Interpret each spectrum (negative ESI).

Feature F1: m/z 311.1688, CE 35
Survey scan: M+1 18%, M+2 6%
(311.1686,10000) [C17H27O3S- (precursor)]
(183.0119,4622) [C8H7O3S- (C9H20 lost)]
(174.9559,1418)
(146.9609,899)
(184.0198,606) [C8H8O3S-•]
(197.0274,207) [C9H9O3S- (C8H18 lost)]
(118.9658,169)
(170.0040,128)
(79.9571,120)
Interpretation: Ion C17H27O3S-, likely [M-H]- of C17H28O3S; structure open. Likely class: Benzene and substituted derivatives. Estimated probability 1.00. It comes off at 551 s.
Possible structures for C17H28O3S [M-H]- (probability): 4-undecan-3-ylbenzenesulfonic acid, CCCCCCCCC(CC)c1ccc(S(=O)(=O)O)cc1 (12%); 4-undecan-6-ylbenzenesulfonic acid, CCCCCC(CCCCC)c1ccc(S(=O)(=O)O)cc1 (11%); 4-undecan-2-ylbenzenesulfonic acid, CCCCCCCCCC(C)c1ccc(S(=O)(=O)O)cc1 (6%); C11-LAS, CCCCCCC(CCCC)c1ccc(S(=O)(=O)O)cc1 (5%); none of these (66%)

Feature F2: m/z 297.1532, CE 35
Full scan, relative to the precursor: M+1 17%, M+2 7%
(297.1530,10000) [C16H25O3S- (precursor)]
(183.0120,4985) [C8H7O3S- (C8H18 lost)]
(184.0198,991) [C8H8O3S-•]
(96.9598,278)
(197.0273,171)
(170.0040,168)
(79.9571,141)
Interpretation: Ion C16H25O3S-, likely [M-H]- of C16H26O3S; structure open. Likely class: Benzene and substituted derivatives. Estimated probability 0.98. It comes off at 551 s.
Possible structures for C16H26O3S [M-H]- (probability): 4-decan-3-ylbenzenesulfonic acid, CCCCCCCC(CC)c1ccc(S(=O)(=O)O)cc1 (19%); 4-decan-2-ylbenzenesulfonic acid, CCCCCCCCC(C)c1ccc(S(=O)(=O)O)cc1 (7%); 4-decylbenzenesulfonic acid, CCCCCCCCCCc1ccc(S(=O)(=O)O)cc1 (5%); 4-decan-5-ylbenzenesulfonic acid, CCCCCC(CCCC)c1ccc(S(=O)(=O)O)cc1 (4%); C10-LAS, CCCCCCC(CCC)c1ccc(S(=O)(=O)O)cc1 (4%); none of these (61%)

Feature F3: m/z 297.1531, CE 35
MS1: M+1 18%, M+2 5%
(297.1529,10000) [C16H25O3S- (precursor)]
(183.0119,6021) [C8H7O3S- (C8H18 lost)]
(184.0199,1268) [C8H8O3S-•]
(96.9598,525)
(79.9571,522)
(197.0275,233)
(61.9609,161)
(224.1107,157)
(126.9466,149)
(164.1050,137)
(54.0554,137)
(92.1142,126)
Interpretation: Ion C16H25O3S-, likely [M-H]- of C16H26O3S; structure open. Likely class: Benzene and substituted derivatives. Estimated probability 0.98. It comes off at 540 s.
Possible structures for C16H26O3S [M-H]- (probability): 4-decan-3-ylbenzenesulfonic acid, CCCCCCCC(CC)c1ccc(S(=O)(=O)O)cc1 (18%); 4-decan-2-ylbenzenesulfonic acid, CCCCCCCCC(C)c1ccc(S(=O)(=O)O)cc1 (7%); 4-decylbenzenesulfonic acid, CCCCCCCCCCc1ccc(S(=O)(=O)O)cc1 (5%); 4-decan-5-ylbenzenesulfonic acid, CCCCCC(CCCC)c1ccc(S(=O)(=O)O)cc1 (4%); C10-LAS, CCCCCCC(CCC)c1ccc(S(=O)(=O)O)cc1 (4%); none of these (62%)

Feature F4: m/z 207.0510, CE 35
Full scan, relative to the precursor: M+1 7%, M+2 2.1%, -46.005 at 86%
(73.0292,10000) [C3H5O2- (C4H6O5 lost)]
(161.0453,4990) [C6H9O5- (CH2O2 lost)]
(59.0136,3208) [C2H3O2- (C5H8O5 lost)]
(135.0296,2191) [C4H7O5- (C3H4O2 lost)]
(101.0243,1591) [C4H5O3- (C3H6O4 lost)]
(79.9571,1281)
(75.0086,1257) [C2H3O3- (C5H8O4 lost)]
(143.0501,1183)
(71.0137,963) [C3H3O2- (C4H8O5 lost)]
(85.0292,842) [C4H5O2- (C3H6O5 lost)]
(131.0347,540) [C5H7O4- (C2H4O3 lost)]
(89.0239,525) [C3H5O3- (C4H6O4 lost)]
(81.0342,415) [C5H5O- (C2H6O6 lost)]
(84.8889,358)
(77.0745,339)
(51.0583,324)
Interpretation: Composition C7H11O7-; not identified further. Likely class: Organooxygen compounds. Estimated probability 1.00. It comes off at 552 s.

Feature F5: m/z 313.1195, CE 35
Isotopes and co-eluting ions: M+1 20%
(269.1294,10000) [C16H17N2O2- (CO2 lost)]
(313.1202,7329) [C17H17N2O4- (precursor)]
(185.0079,3914)
(183.0116,1967)
(285.1239,1680) [C16H17N2O3- (CO lost)]
(251.1188,1554) [C16H15N2O- (CH2O3 lost)]
(242.1186,1514) [C15H16NO2- (C2HNO2 lost)]
(184.0159,1393)
(122.0609,1321) [C7H8NO- (C10H9NO3 lost)]
(254.1059,1321) [C15H14N2O2-•]
(134.0610,1215) [C8H8NO- (C9H9NO3 lost)]
(148.0766,1091) [C9H10NO- (C8H7NO3 lost)]
(239.0829,1037) [C14H11N2O2- (C3H6O2 lost)]
(59.0136,923) [C2H3O2-]
(213.1036,797) [C13H13N2O- (C4H4O3 lost)]
(241.1340,761) [C15H17N2O- (C2O3 lost)]
(185.0164,753)
(200.0716,724) [C12H10NO2- (C5H7NO2 lost)]
(186.0158,711)
(215.0951,698)
(96.9599,668)
(225.1033,541) [C14H13N2O- (C3H4O3 lost)]
(174.0558,540) [C10H8NO2- (C7H9NO2 lost)]
(253.0981,475) [C15H13N2O2- (C2H4O2 lost)]
(249.1883,366)
(220.0084,365)
(106.0660,346)
(168.1335,342)
Interpretation: Composition C17H17N2O4-; not identified further. Estimated probability 0.98. It comes off at 562 s.

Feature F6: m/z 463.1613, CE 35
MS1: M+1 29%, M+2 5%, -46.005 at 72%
(135.0449,10000) [C8H7O2-]
(91.0551,799) [C7H7-]
(149.9889,256)
(96.9599,254)
Interpretation: Composition C23H27O10-; not identified further. Estimated probability 0.96. It comes off at 552 s.

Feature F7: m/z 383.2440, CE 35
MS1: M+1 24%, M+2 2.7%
(383.2440,10000) [C21H35O6- (precursor)]
(83.0500,4282) [C5H7O-]
(187.1489,3381) [C14H19- (C7H16O6 lost)]
(105.0707,1833) [C8H9-]
(315.1967,1786) [C20H27O3- (CH8O3 lost)]
(215.1073,1541)
(205.1598,1327) [C14H21O- (C7H14O5 lost)]
(96.9599,1312)
(189.1282,1075) [C13H17O- (C8H18O5 lost)]
(271.2070,768) [C19H27O- (C2H8O5 lost)]
(233.1182,714)
(81.0343,657) [C5H5O-]
(245.1914,593) [C17H25O- (C4H10O5 lost)]
(333.2082,589)
(365.2341,567)
(149.9878,533)
(163.1129,493) [C11H15O-]
(143.0709,477) [C7H11O3-]
(149.9791,458)
(283.1550,405) [C15H23O5- (C6H12O lost)]
(79.9571,388)
(124.0767,378)
(149.9707,322)
(149.9968,288)
(178.9480,284)
(100.9335,267)
(248.8739,267)
(150.0053,263)
Interpretation: Composition C21H35O6-; not identified further. Estimated probability 0.99. It comes off at 557 s.

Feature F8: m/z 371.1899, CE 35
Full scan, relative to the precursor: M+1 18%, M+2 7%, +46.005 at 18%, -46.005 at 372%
(371.1898,10000) [C19H31O5S- (precursor)]
(96.9598,1895) [HO4S-]
(171.1025,412) [C9H15O3-]
(169.0872,258) [C9H13O3-]
(170.0903,233)
(79.9571,216)
(101.9407,175)
(98.9559,164)
(197.1190,150) [C11H17O3- (C8H14O2S lost)]
(145.9307,139)
(196.1055,139)
(75.9354,135)
(269.3123,124)
(65.0570,119)
(164.0997,118)
(269.7443,113)
Interpretation: Composition C19H31O5S-; not identified further. Estimated probability 0.99. It comes off at 555 s.

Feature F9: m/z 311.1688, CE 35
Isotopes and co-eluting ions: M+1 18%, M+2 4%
(311.1686,10000) [C17H27O3S- (precursor)]
(183.0119,4656) [C8H7O3S- (C9H20 lost)]
(184.0199,732) [C8H8O3S-•]
(174.9558,606)
(146.9609,461)
(197.0275,242) [C9H9O3S- (C8H18 lost)]
(170.0040,127)
(79.9572,110)
(198.0354,95)
Interpretation: Ion C17H27O3S-, likely [M-H]- of C17H28O3S; structure open. Likely class: Benzene and substituted derivatives. Estimated probability 0.98. It comes off at 561 s.
Possible structures for C17H28O3S [M-H]- (probability): 4-undecan-3-ylbenzenesulfonic acid, CCCCCCCCC(CC)c1ccc(S(=O)(=O)O)cc1 (13%); 4-undecan-6-ylbenzenesulfonic acid, CCCCCC(CCCCC)c1ccc(S(=O)(=O)O)cc1 (11%); C11-LAS, CCCCCCC(CCCC)c1ccc(S(=O)(=O)O)cc1 (7%); 4-undecan-2-ylbenzenesulfonic acid, CCCCCCCCCC(C)c1ccc(S(=O)(=O)O)cc1 (7%); none of these (62%)

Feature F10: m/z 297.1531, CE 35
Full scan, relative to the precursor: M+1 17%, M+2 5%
(297.1529,10000) [C16H25O3S- (precursor)]
(183.0119,4788) [C8H7O3S- (C8H18 lost)]
(184.0197,961) [C8H8O3S-•]
(96.9598,317)
(79.9571,226)
(197.0273,171)
(209.1549,134)
(198.0352,133)
(292.2239,131)
(203.1268,112)
(192.7934,102)
Interpretation: Ion C16H25O3S-, likely [M-H]- of C16H26O3S; structure open. Likely class: Benzene and substituted derivatives. Estimated probability 0.98. It comes off at 546 s.
Possible structures for C16H26O3S [M-H]- (probability): 4-decan-3-ylbenzenesulfonic acid, CCCCCCCC(CC)c1ccc(S(=O)(=O)O)cc1 (19%); 4-decan-2-ylbenzenesulfonic acid, CCCCCCCCC(C)c1ccc(S(=O)(=O)O)cc1 (7%); 4-decylbenzenesulfonic acid, CCCCCCCCCCc1ccc(S(=O)(=O)O)cc1 (5%); 4-decan-5-ylbenzenesulfonic acid, CCCCCC(CCCC)c1ccc(S(=O)(=O)O)cc1 (4%); C10-LAS, CCCCCCC(CCC)c1ccc(S(=O)(=O)O)cc1 (4%); none of these (61%)

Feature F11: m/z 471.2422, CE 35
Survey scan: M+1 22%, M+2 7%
(471.2422,10000) [C24H39O7S- (precursor)]
(96.9599,7236) [HO4S-]
(135.0310,335)
(79.9571,243)
(130.9439,198)
(100.9334,147)
Interpretation: Ion C24H39O7S-, likely [M-H]- of C24H40O7S; structure open. Likely class: Steroids and steroid derivatives. Estimated probability 0.99. It comes off at 549 s.
Possible structures for C24H40O7S [M-H]- (probability): CC(CCC(=O)O)C1CCC2C3CCC4CC(OS(=O)(=O)O)CCC4(C)C3CC(O)C12C (13%); deoxycholic acid 12-sulfate, CC(CCC(=O)O)C1CCC2C3CCC4CC(O)CCC4(C)C3CC(OS(=O)(=O)O)C12C (8%); 3-Ketopetromyzonol sulfate, CC(CCCOS(=O)(=O)O)C1CCC2C3C(O)CC4CC(=O)CCC4(C)C3CC(O)C12C (6%); CC(CCC(=O)O)C1CCC2C3CCC4CC(O)(S(=O)(=O)O)CCC4(C)C3CC(O)C12C (6%); Ursodeoxycholic acid 3-sulfate, CC(CCC(=O)O)C1CCC2C3C(O)CC4CC(OS(=O)(=O)O)CCC4(C)C3CCC12C (6%); none of these (61%)

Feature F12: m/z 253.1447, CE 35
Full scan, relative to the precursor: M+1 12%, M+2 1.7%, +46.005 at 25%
(207.1391,10000) [C13H19O2- (CH2O2 lost)]
(253.1443,8262) [C14H21O4- (precursor)]
(116.9284,4795)
(96.9599,1832)
(79.9571,1095)
(75.9922,1002)
(59.0138,869) [C2H3O2- (C12H18O2 lost)]
(177.9153,847)
(199.1432,840)
(84.8704,797)
(87.0401,792)
Interpretation: Composition C14H21O4-; not identified further. Estimated probability 0.99. It comes off at 555 s.

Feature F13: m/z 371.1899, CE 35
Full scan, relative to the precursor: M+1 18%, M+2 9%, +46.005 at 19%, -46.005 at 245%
(371.1898,10000) [C19H31O5S- (precursor)]
(96.9598,1597) [HO4S-]
(166.9241,386)
(145.9307,304)
(101.9408,290)
(183.0121,246) [C8H7O3S- (C11H24O2 lost)]
(305.7190,164)
(98.9783,160)
(95.0446,151)
Interpretation: Composition C19H31O5S-; not identified further. Likely class: Benzene and substituted derivatives. Another ion of the same compound would help confirm this. Estimated probability 0.98. It comes off at 544 s.

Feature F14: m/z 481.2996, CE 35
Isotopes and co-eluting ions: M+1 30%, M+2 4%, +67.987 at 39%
(96.9598,10000) [HO4S-]
(481.2990,9575) [C27H45O5S- (precursor)]
(61.9882,904)
(152.9958,387)
(78.9588,316)
(79.9571,268)
(333.9637,205)
Interpretation: Ion C27H45O5S-, likely [M-H]- of C27H46O5S; structure open. Likely class: Steroids and steroid derivatives. Estimated probability 0.98. It comes off at 560 s.
Possible structures for C27H46O5S [M-H]- (probability): larsucosterol, CC(CCCC(C)(C)O)C1CCC2C3CC=C4CC(OS(=O)(=O)O)CCC4(C)C3CCC12C (45%); CC(C)CCCC(C)C1CCC2C3CC4OC45CC(OS(=O)(=O)O)CCC5(C)C3CCC12C (7%); hydroxycholesterol 3-sulfate, CC(C)C(O)CCC(C)C1CCC2C3CC=C4CC(OS(=O)(=O)O)CCC4(C)C3CCC12C (5%); hydroxycholesterol 24-sulfate, CC(C)C(CCC(C)C1CCC2C3CC=C4CC(O)CCC4(C)C3CCC12C)OS(=O)(=O)O (4%); CC(C)CCCC(C)C1CCC2C3C(O)C=C4CC(OS(=O)(=O)O)CCC4(C)C3CCC12C (4%); none of these (35%)

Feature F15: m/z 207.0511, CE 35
(73.0292,10000) [C3H5O2- (C4H6O5 lost)]
(161.0452,6978) [C6H9O5- (CH2O2 lost)]
(59.0136,3540) [C2H3O2- (C5H8O5 lost)]
(101.0241,2224) [C4H5O3- (C3H6O4 lost)]
(75.0085,1853) [C2H3O3- (C5H8O4 lost)]
(135.0297,1848) [C4H7O5- (C3H4O2 lost)]
(179.1080,1460)
(79.9571,1225)
(143.0501,1219)
(177.0555,1129)
(71.0136,1114) [C3H3O2- (C4H8O5 lost)]
(85.0292,880) [C4H5O2- (C3H6O5 lost)]
(109.0293,845) [C6H5O2- (CH6O5 lost)]
(122.0372,833)
(89.0243,768) [C3H5O3- (C4H6O4 lost)]
(192.0789,670)
(81.0342,634) [C5H5O- (C2H6O6 lost)]
(163.1129,536)
(133.0503,522) [C5H9O4- (C2H2O3 lost)]
(131.0348,509) [C5H7O4- (C2H4O3 lost)]
(179.0473,424)
(196.9808,378)
Interpretation: Composition C7H11O7-; not identified further. Estimated probability 1.00. It comes off at 558 s.

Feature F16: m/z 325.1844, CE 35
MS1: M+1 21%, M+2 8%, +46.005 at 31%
(325.1843,10000) [C18H29O3S- (precursor)]
(183.0119,4543) [C8H7O3S- (C10H22 lost)]
(184.0197,518) [C8H8O3S-•]
(197.0278,190) [C9H9O3S- (C9H20 lost)]
(167.1077,180)
(171.1027,162)
(79.9571,119)
(237.1862,112)
(170.0042,110)
(211.0977,105)
(225.0595,104)
(281.1765,103)
(198.0358,93)
Interpretation: Ion C18H29O3S-, likely [M-H]- of C18H30O3S; structure open. Likely class: Benzene and substituted derivatives. Estimated probability 0.99. It comes off at 552 s.
Possible structures for C18H30O3S [M-H]- (probability): 4-dodecan-2-ylbenzenesulfonic acid, CCCCCCCCCCC(C)c1ccc(S(=O)(=O)O)cc1 (24%); 4-dodecan-3-ylbenzenesulfonic acid, CCCCCCCCCC(CC)c1ccc(S(=O)(=O)O)cc1 (23%); Dodecylbenzenesulfonic acid, CCCCCCCCCCCCc1ccc(S(=O)(=O)O)cc1 (5%); none of these (48%)

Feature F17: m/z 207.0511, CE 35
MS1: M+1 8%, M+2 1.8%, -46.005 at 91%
(73.0292,10000) [C3H5O2- (C4H6O5 lost)]
(161.0453,6021) [C6H9O5- (CH2O2 lost)]
(59.0136,3530) [C2H3O2- (C5H8O5 lost)]
(135.0295,2659) [C4H7O5- (C3H4O2 lost)]
(101.0242,2358) [C4H5O3- (C3H6O4 lost)]
(75.0085,2335) [C2H3O3- (C5H8O4 lost)]
(79.9572,1440)
(85.0293,1074) [C4H5O2- (C3H6O5 lost)]
(71.0135,1014) [C3H3O2- (C4H8O5 lost)]
(143.0502,947)
(83.0137,490) [C4H3O2- (C3H8O5 lost)]
(89.0241,421) [C3H5O3- (C4H6O4 lost)]
Interpretation: Composition C7H11O7-; not identified further. Likely class: Organooxygen compounds. Estimated probability 1.00. It comes off at 542 s.

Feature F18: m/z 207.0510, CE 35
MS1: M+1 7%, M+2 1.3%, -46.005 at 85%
(73.0293,10000) [C3H5O2- (C4H6O5 lost)]
(161.0453,6626) [C6H9O5- (CH2O2 lost)]
(59.0136,3704) [C2H3O2- (C5H8O5 lost)]
(101.0241,2588) [C4H5O3- (C3H6O4 lost)]
(135.0295,2448) [C4H7O5- (C3H4O2 lost)]
(75.0084,1970) [C2H3O3- (C5H8O4 lost)]
(79.9572,1158)
(143.0500,1038)
(85.0292,989) [C4H5O2- (C3H6O5 lost)]
(131.0346,807) [C5H7O4- (C2H4O3 lost)]
(71.0136,789) [C3H3O2- (C4H8O5 lost)]
(83.0135,629) [C4H3O2- (C3H8O5 lost)]
(89.0243,585) [C3H5O3- (C4H6O4 lost)]
(87.0085,511) [C3H3O3- (C4H8O4 lost)]
(133.0507,406) [C5H9O4- (C2H2O3 lost)]
(61.0806,398)
(55.0857,396)
Interpretation: Composition C7H11O7-; not identified further. Likely class: Organooxygen compounds. Estimated probability 1.00. It comes off at 547 s.

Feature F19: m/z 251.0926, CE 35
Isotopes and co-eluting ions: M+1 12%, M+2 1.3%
(223.0973,10000) [C12H15O4- (CO lost)]
(179.1075,7485) [C11H15O2- (C2O3 lost)]
(251.0926,6772) [C13H15O5- (precursor)]
(207.1025,3123) [C12H15O3- (CO2 lost)]
(177.0920,1895) [C11H13O2- (C2H2O3 lost)]
(136.8943,1648)
(79.9572,1440)
(207.1387,1133)
(205.0870,1004) [C12H13O3- (CH2O2 lost)]
(70.0600,768)
(96.9599,762)
(191.1077,739)
(80.9651,722)
(149.0970,710) [C10H13O- (C3H2O4 lost)]
(127.0939,600)
(165.0925,545) [C10H13O2- (C3H2O3 lost)]
(70.0264,545)
(192.0458,542)
Interpretation: Composition C13H15O5-; not identified further. Estimated probability 0.99. It comes off at 547 s.

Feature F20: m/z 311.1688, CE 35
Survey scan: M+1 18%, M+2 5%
(311.1686,10000) [C17H27O3S- (precursor)]
(183.0119,4880) [C8H7O3S- (C9H20 lost)]
(174.9558,1863)
(146.9610,1426)
(184.0199,740) [C8H8O3S-•]
(118.9659,188)
(197.0275,172)
(170.0041,113)
(198.0354,110)
(175.9592,104)
(79.9571,98)
Interpretation: Ion C17H27O3S-, likely [M-H]- of C17H28O3S; structure open. Likely class: Benzene and substituted derivatives. Estimated probability 1.00. It comes off at 546 s.
Possible structures for C17H28O3S [M-H]- (probability): 4-undecan-3-ylbenzenesulfonic acid, CCCCCCCCC(CC)c1ccc(S(=O)(=O)O)cc1 (12%); 4-undecan-6-ylbenzenesulfonic acid, CCCCCC(CCCCC)c1ccc(S(=O)(=O)O)cc1 (11%); 4-undecan-2-ylbenzenesulfonic acid, CCCCCCCCCC(C)c1ccc(S(=O)(=O)O)cc1 (6%); C11-LAS, CCCCCCC(CCCC)c1ccc(S(=O)(=O)O)cc1 (5%); none of these (66%)

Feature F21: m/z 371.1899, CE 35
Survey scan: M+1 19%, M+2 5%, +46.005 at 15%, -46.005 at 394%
(371.1898,10000) [C19H31O5S- (precursor)]
(96.9599,1628) [HO4S-]
(101.9408,211)
(79.9570,196)
(170.0901,153)
(169.0871,141) [C9H13O3-]
(171.1024,132) [C9H15O3-]
(145.9304,131)
(202.9586,128)
(61.9881,125)
(242.7616,105)
Interpretation: Composition C19H31O5S-; not identified further. Estimated probability 0.99. It comes off at 560 s.

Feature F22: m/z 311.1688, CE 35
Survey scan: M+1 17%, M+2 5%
(311.1686,10000) [C17H27O3S- (precursor)]
(183.0120,4392) [C8H7O3S- (C9H20 lost)]
(174.9559,881)
(184.0199,733) [C8H8O3S-•]
(146.9610,676)
(197.0276,196) [C9H9O3S- (C8H18 lost)]
(170.0045,120)
(118.9661,105)
(79.9571,95)
Interpretation: Ion C17H27O3S-, likely [M-H]- of C17H28O3S; structure open. Likely class: Benzene and substituted derivatives. Estimated probability 1.00. It comes off at 556 s.
Possible structures for C17H28O3S [M-H]- (probability): 4-undecan-3-ylbenzenesulfonic acid, CCCCCCCCC(CC)c1ccc(S(=O)(=O)O)cc1 (12%); 4-undecan-6-ylbenzenesulfonic acid, CCCCCC(CCCCC)c1ccc(S(=O)(=O)O)cc1 (11%); 4-undecan-2-ylbenzenesulfonic acid, CCCCCCCCCC(C)c1ccc(S(=O)(=O)O)cc1 (6%); C11-LAS, CCCCCCC(CCCC)c1ccc(S(=O)(=O)O)cc1 (5%); none of these (66%)

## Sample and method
Sample origin: Homo sapiens
Acquired on: Thermo Fusion Tribrid Orbitrap
This injection: treatment: before FMT-AID; clinical group: ulcerative colitis; material: colon biopsy; factor: Pre-FMT; sample source: Biopsy; chromatography: Reversed phase; ACQUITY UPLC CSH C18 (100 x 1 mm, 1.7 um)
Project: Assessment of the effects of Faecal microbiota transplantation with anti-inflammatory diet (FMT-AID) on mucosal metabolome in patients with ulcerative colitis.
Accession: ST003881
